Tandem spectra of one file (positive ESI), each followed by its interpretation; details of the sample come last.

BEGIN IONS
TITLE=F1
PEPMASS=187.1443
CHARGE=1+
129.1014 100 C6H13N2O+
84.0797 53 C5H10N+
86.0963 48 C5H12N+
132.1028 22 C6H14NO2+
168.1030 16
130.1026 15
101.1043 13
163.9400 12
146.0645 11
175.0379 11
147.0241 10
130.0847 10 C6H12NO2+
139.0823 10
145.9556 10
END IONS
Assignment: Likely formula C9H18N2O2 ([M+H]+, ion C9H19N2O2+). It comes off at 1.3 min.

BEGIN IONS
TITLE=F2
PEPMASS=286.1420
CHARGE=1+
167.0585 100 C8H9NO3+•
286.1460 43
140.0477 22 C8H7NNa+
175.0164 22
161.1203 21 C11H15N+•
231.0742 19
141.0536 18 C7H9O3+
185.0754 16
220.0676 15
110.0681 14
284.1039 14
83.0841 13 C6H11+
89.0611 13
249.0887 13
END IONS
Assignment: Likely formula C15H21NO3 ([M+Na]+, ion C15H21NNaO3+). Class: Carboxylic acids and derivatives. This ion alone may not settle the call. It comes off at 3.3 min.

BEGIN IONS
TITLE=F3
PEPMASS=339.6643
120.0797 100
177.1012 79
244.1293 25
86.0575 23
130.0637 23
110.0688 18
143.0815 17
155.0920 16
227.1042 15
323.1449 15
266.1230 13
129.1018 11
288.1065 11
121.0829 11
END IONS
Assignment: Not annotated. It comes off at 0.9 min.

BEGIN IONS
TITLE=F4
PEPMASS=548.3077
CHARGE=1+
286.1759 100 C13H24N3O4+
136.0750 27 C8H10NO+
183.1484 18 C10H19N2O+
287.1786 15
211.1447 15 C11H19N2O2+
235.1443 8 C13H19N2O2+
189.1217 5
86.0955 5 C5H12N+
263.1395 5 C14H19N2O3+
END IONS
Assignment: Composition C27H42N5O7+; not identified further. Class: Polypeptides. It comes off at 2.4 min.

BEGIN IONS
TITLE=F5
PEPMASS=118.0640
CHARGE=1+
118.0640 100 precursor
91.0532 17 C7H7+
90.0475 2
115.0555 2
END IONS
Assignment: Composition C8H8N+; not identified further. It comes off at 0.9 min.

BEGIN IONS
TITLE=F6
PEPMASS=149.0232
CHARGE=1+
149.0218 100 precursor
121.0288 17 C7H5O2+
121.0039 4
146.0740 3
99.9497 2
108.9497 2
END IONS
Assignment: Composition C8H5O3+; not identified further. It comes off at 3.5 min.

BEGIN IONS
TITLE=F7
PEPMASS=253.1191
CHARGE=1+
207.1136 100 C11H15N2O2+
86.0966 28 C5H12N+
195.1145 15
94.0280 13 C5H4NO+
146.0988 12
121.0732 11
211.1477 10
133.0406 9
122.0217 7
121.0489 7 C4H9O4+
138.0221 7
217.0886 7
208.1147 6
242.1918 4
END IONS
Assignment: Likely formula C12H16N2O4 ([M+H]+, ion C12H17N2O4+). Class: Carboxylic acids and derivatives. It comes off at 3.3 min.
Structure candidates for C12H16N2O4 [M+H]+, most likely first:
- CC(C)CC(NC(=O)c1ncccc1O)C(=O)O (in silico): 0.09
- CC(C)CC(NC(=O)c1cccc(=O)[nH]1)C(=O)O: 0.05
- not listed: 0.86

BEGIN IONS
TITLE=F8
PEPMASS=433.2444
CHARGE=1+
173.0920 100 C7H13N2O3+
120.0798 53
86.0957 31 C5H12N+
187.1073 26 C8H15N2O3+
116.0700 23 C5H10NO2+
247.1434 18 C14H19N2O2+
219.1491 18 C13H19N2O+
233.1651 16 C14H21N2O+
244.1292 13 C10H18N3O4+
129.1015 10 C6H13N2O+
318.1797 9 C17H24N3O3+
174.0944 8
320.1615 7
121.0832 7
END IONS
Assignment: Likely formula C22H32N4O5 ([M+H]+, ion C22H33N4O5+). It comes off at 2.4 min.

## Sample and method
Species named by the depositors: Homo sapiens
Instrument: maXis
Preparation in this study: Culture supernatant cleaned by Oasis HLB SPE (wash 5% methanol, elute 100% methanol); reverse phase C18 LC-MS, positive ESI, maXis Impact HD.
Strain: Lactobacillus jensenii EX849587VC03
Medium: brain heart infusion broth
Setting: anaerobic
Method: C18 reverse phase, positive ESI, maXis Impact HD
Material: culture supernatant
Extract: SPE, 100% methanol elution
Dataset: HMP cultures full set
Keywords: bacteria, cultures, gut
